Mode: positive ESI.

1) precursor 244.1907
strong (>30%): 55.054 [C4H7+] 226.180 [C13H24NO2+] 81.070 [C6H9+] 83.086 [C6H11+] 180.175 [C12H22N+] 69.070 [C5H9+] 57.070 [C4H9+] 95.086 [C7H11+] 67.055 [C5H7+] 93.070 [C7H9+]
medium (5-30%): 107.086 [C8H11+] 79.054 [C6H7+] 163.149 [C12H19+] 97.101 [C7H13+] 97.065 [C6H9O+] 121.102 [C9H13+] 111.081 [C7H11O+] 86.060 55.018 [C3H3O+] 181.159 [C12H21O+] 91.055 [C7H7+] 72.081 [C4H10N+] 100.076 [C5H10NO+] 202.077 71.086 [C5H11+] 198.185 125.097 [C8H13O+] 105.070 [C8H9+] 110.097 [C7H12N+] 131.086 [C10H11+] 70.065 [C4H8N+] 83.050 [C5H7O+]
-> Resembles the [M+H]+ spectrum of Brassylic acid (O=C(O)CCCCCCCCCCCC(=O)O, m/z 245.1747); the precursor differs by +HN -O. Likely C13H25NO3, observed as [M+H]+. Reads as O replaced by NH (such as acid to amide). The link is tentative. Eluted at 594 s.

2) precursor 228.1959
strong (>30%): 95.086 [C7H11+] 67.054 [C5H7+] 55.054 [C4H7+] 81.070 [C6H9+] 109.101 [C8H13+]
medium (5-30%): 83.086 [C6H11+] 69.070 [C5H9+] 175.148 [C13H19+] 97.101 [C7H13+] 93.070 [C7H9+] 79.054 [C6H7+] 119.086 [C9H11+] 133.101 [C10H13+] 91.054 [C7H7+] 57.070 [C4H9+] 105.070 [C8H9+] 107.086 [C8H11+] 193.159 [C13H21O+] 111.081 [C7H11O+]
weak (<5%): 97.065 [C6H9O+] 71.049 [C4H7O+] 151.148 [C11H19+] 123.117 [C9H15+] 147.117 [C11H15+] 85.065 121.101 137.096
-> Composition C13H26NO2+; not identified further. Confidence 1.00. Eluted at 677 s.

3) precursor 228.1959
strong (>30%): 95.086 [C7H11+] 67.054 [C5H7+] 55.054 [C4H7+] 81.070 [C6H9+] 109.101 [C8H13+] 83.086 [C6H11+]
medium (5-30%): 69.070 [C5H9+] 175.149 [C13H19+] 93.070 [C7H9+] 97.101 [C7H13+] 119.086 [C9H11+] 79.054 [C6H7+] 57.070 [C4H9+] 105.070 [C8H9+] 107.086 [C8H11+] 133.101 [C10H13+] 91.054 [C7H7+] 193.159 [C13H21O+] 97.065 [C6H9O+] 85.065 [C5H9O+]
weak (<5%): 71.049 [C4H7O+] 147.118 [C11H15+] 111.080 135.117 123.117 99.081 121.101 95.049
-> Composition C13H26NO2+; not identified further. Confidence 1.00. Eluted at 726 s.

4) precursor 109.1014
strong (>30%): 67.054 [C5H7+] 68.050 109.101 [C8H13+ (precursor)]
medium (5-30%): 65.039 [C5H5+] 79.054 [C6H7+] 81.070 [C6H9+] 55.055 [C4H7+] 87.058
-> Composition C8H13+; not identified further. Confidence 1.00. Eluted at 726 s.

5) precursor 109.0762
strong (>30%): 109.076 [C6H9N2+ (precursor)]
medium (5-30%): 68.050 [C4H6N+] 67.055 [C5H7+] 65.039 [C5H5+] 82.066 [C5H8N+] 79.055 55.055 [C4H7+] 81.070 67.935 67.042 80.050 [C5H6N+]
-> Composition C6H9N2+; not identified further. Confidence 1.00. Eluted at 752 s.

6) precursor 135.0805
strong (>30%): 91.054 [C7H7+] 107.086 [C8H11+] 65.039 [C5H5+]
medium (5-30%): 105.070 [C8H9+] 109.065 [C7H9O+] 79.055 [C6H7+] 95.049 [C6H7O+] 135.080 [C9H11O+ (precursor)] 93.045
weak (<5%): 107.049 119.061
-> Composition C9H11O+; not identified further. Confidence 1.00. Eluted at 761 s.

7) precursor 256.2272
strong (>30%): 95.086 [C7H11+] 67.054 [C5H7+] 81.070 [C6H9+] 55.055 [C4H7+] 69.070 [C5H9+] 97.101 [C7H13+] 83.086 [C6H11+] 109.101 [C8H13+] 57.070 [C4H9+]
medium (5-30%): 79.055 [C6H7+] 93.070 [C7H9+] 107.086 [C8H11+] 121.102 [C9H13+] 203.180 [C15H23+] 91.055 [C7H7+] 105.070 [C8H9+] 123.117 [C9H15+] 119.086 [C9H11+] 133.102 [C10H13+] 139.112 [C9H15O+] 111.117 [C8H15+] 134.964 202.077 147.117 98.905
-> Composition C15H30NO2+; not identified further. Confidence 1.00. Eluted at 764 s.

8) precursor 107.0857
strong (>30%): 91.055 [C7H7+] 65.039 [C5H5+] 107.086 [C8H11+ (precursor)]
medium (5-30%): 105.070 79.055 [C6H7+] 95.049
weak (<5%): 77.039 [C6H5+] 62.962
-> Composition C8H11+; not identified further. Confidence 1.00. Eluted at 769 s.

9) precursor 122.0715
strong (>30%): 122.071 [C6H8N3+ (precursor)] 54.034 [C3H4N+]
medium (5-30%): 81.045 [C4H5N2+] 95.061 [C5H7N2+] 82.053
weak (<5%): 96.045
-> Composition C6H8N3+; not identified further. Confidence 1.00. Eluted at 769 s.

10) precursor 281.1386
strong (>30%): 107.086 [C8H11+] 135.081 [C9H11O+] 69.034 [C4H5O+] 57.034 [C3H5O+]
medium (5-30%): 61.029 [C2H5O2+] 85.029 [C4H5O2+] 91.054 [C7H7+] 83.049 [C5H7O+] 105.070 [C8H9+] 55.055 [C4H7+] 109.065 [C7H9O+] 111.044 [C6H7O2+] 119.086 [C9H11+] 81.034 [C5H5O+] 129.055 [C6H9O3+] 91.039 [C3H7O3+]
weak (<5%): 99.044 [C5H7O2+] 55.018 [C3H3O+] 53.039 [C4H5+] 73.029 [C3H5O2+] 65.039 79.054 147.065 71.049 87.044
-> Composition C15H21O5+; not identified further. Confidence 1.00. Eluted at 770 s.
Ranked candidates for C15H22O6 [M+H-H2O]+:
- Cc1ccc(C2OC(CO)C(O)C(C(O)CO)O2)cc1C 27%
- Cc1ccc(C2OCC(O)C(C(O)C(O)CO)O2)cc1C 9%
- Cc1ccc(C2OCC(O)C(C(O)C(O)CO)O2)c(C)c1 7%
- none of these 57%

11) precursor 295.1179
strong (>30%): 133.065 [C9H9O+]
medium (5-30%): 105.070 [C8H9+] 123.081 [C8H11O+] 97.029 [C5H5O2+] 79.055 [C6H7+] 107.086 [C8H11+] 202.078 148.168 148.181
weak (<5%): 69.034 [C4H5O+] 55.018 81.034 82.019 109.029 131.142 95.050 99.044 103.054 51.898
-> Composition C15H19O6+; not identified further. Confidence 1.00. Eluted at 770 s.

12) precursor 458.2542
strong (>30%): 119.086 [C9H11+]
medium (5-30%): 135.081 [C9H11O+] 107.086 [C8H11+] 69.034 [C4H5O+]
weak (<5%): 91.055
-> Precursor ion composition C26H36NO6+; no structure assigned. Eluted at 770 s.

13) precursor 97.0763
strong (>30%): 97.076 [C5H9N2+ (precursor)] 56.050 [C3H6N+]
medium (5-30%): 70.065 [C4H8N+] 80.050 [C5H6N+] 82.053 54.034 [C3H4N+] 57.058
weak (<5%): 69.045 [C3H5N2+] 53.039 [C4H5+] 53.919 79.055 55.054 [C4H7+] 55.018 55.979
-> Composition C5H9N2+; not identified further. Confidence 1.00. Eluted at 771 s.

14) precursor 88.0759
strong (>30%): 70.065 [C4H8N+] 88.076 [C4H10NO+ (precursor)]
medium (5-30%): 71.049 [C4H7O+] 53.039 [C4H5+] 58.066 [C3H8N+] 66.059
-> Likely formula C4H9NO ([M+H]+, ion C4H10NO+). Confidence 0.90. Eluted at 773 s.
Ranked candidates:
- 3-aminobut-3-en-2-ol, C=C(N)C(C)O as [M+H]+ 28%
- 1-aminobutane-2,3-diol, CC(O)C(O)CN as [M+H-H2O]+ 6%
- 1-aminobut-3-en-1-ol, C=CCC(N)O as [M+H]+ 5%
- none of these 61%

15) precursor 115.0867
strong (>30%): 72.081 [C4H10N+] 70.065 [C4H8N+] 55.055 [C4H7+] 56.050 [C3H6N+]
medium (5-30%): 115.087 [C5H11N2O+ (precursor)] 98.060 [C5H8NO+] 73.076 [C3H9N2+] 98.097 57.034 [C3H5O+] 67.030 [C3H3N2+] 57.058 58.065 [C3H8N+] 74.060 [C3H8NO+] 97.077 [C5H9N2+] 88.076 [C4H10NO+] 56.028 102.851 100.893 82.053
-> Likely formula C5H10N2O ([M+H]+, ion C5H11N2O+). Confidence 0.86. Eluted at 783 s.

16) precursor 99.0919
strong (>30%): 56.050 [C3H6N+] 99.092 [C5H11N2+ (precursor)] 82.065 [C5H8N+] 57.045 [C2H5N2+] 58.065 [C3H8N+] 58.029
medium (5-30%): 72.045 55.054 [C4H7+] 54.034 [C3H4N+] 72.081 [C4H10N+] 67.042 70.066 [C4H8N+] 71.061 [C3H7N2+]
weak (<5%): 82.029 81.045 80.050 55.018 79.036
-> Composition C5H11N2+; not identified further. Confidence 0.99. Eluted at 789 s.

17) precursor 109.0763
strong (>30%): 109.076 [C6H9N2+ (precursor)]
medium (5-30%): 68.050 [C4H6N+] 82.065 [C5H8N+] 67.055 [C5H7+] 65.039 [C5H5+] 67.042
weak (<5%): 70.942 67.935 55.055 [C4H7+] 80.050 [C5H6N+] 79.055 81.070 54.034 [C3H4N+] 95.012 69.058 58.059
-> Composition C6H9N2+; not identified further. Class: Diazines. Confidence 1.00. Eluted at 790 s.

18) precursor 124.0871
strong (>30%): 124.087 [C6H10N3+ (precursor)] 83.061 [C4H7N2+]
medium (5-30%): 56.050 [C3H6N+] 81.045 [C4H5N2+] 54.034 [C3H4N+] 80.050 [C5H6N+] 107.061 [C6H7N2+] 53.039 97.076 96.045 68.050 69.045 [C3H5N2+]
weak (<5%): 66.034 [C4H4N+] 82.065 95.061 58.033 70.066
-> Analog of 5-methylcytosine (Cc1cnc(=O)[nH]c1N); mass difference -1.9793, +CH2 -O. Ion C6H10N3+, neutral C6H9N3. Treat the relationship as a lead only. Eluted at 793 s.

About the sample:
Mass spectrometer: Orbitrap Fusion Lumos
Study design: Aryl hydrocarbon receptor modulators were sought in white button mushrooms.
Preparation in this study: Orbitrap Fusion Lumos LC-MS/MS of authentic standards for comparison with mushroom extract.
Material: 2-mercaptobenzothiazole
Run type: standard
Data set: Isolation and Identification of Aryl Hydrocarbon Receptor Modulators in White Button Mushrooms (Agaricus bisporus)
